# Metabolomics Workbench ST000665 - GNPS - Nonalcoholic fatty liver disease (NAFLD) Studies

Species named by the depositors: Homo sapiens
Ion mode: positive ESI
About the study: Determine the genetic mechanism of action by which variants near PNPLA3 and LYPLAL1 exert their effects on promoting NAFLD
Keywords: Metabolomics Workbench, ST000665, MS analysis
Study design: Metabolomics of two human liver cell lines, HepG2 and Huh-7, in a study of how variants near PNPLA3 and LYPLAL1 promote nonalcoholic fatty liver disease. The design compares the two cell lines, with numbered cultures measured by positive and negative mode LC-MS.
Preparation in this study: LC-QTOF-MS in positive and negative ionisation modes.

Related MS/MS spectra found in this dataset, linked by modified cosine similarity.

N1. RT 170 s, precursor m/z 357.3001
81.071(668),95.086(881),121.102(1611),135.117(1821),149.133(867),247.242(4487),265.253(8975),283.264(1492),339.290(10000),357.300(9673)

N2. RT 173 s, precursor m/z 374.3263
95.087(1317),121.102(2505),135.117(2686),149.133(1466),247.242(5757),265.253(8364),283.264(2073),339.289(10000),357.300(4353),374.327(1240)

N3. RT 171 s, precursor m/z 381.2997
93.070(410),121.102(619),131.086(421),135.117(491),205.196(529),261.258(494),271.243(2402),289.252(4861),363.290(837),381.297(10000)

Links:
N2 - N1: 17.026 (+H3N)
N3 - N1: 24.000 (+C2)

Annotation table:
N1: Lipid MG 18:1 (C21H40O4, [M+H]+), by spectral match.
N2: Fragments: 339.289 C21H39O3+, 265.253 C18H33O+, 247.242 C18H31+. Composition C21H44NO4+; not identified further. Class: Glycerolipids.
N3: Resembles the [M+H]+ spectrum of MG 18:2 (m/z 355.2843); the precursor differs by +C2H2. So [M+H]+ of C23H40O4. Reads as C2H2 more (two carbons and a double bond). The link is tentative.
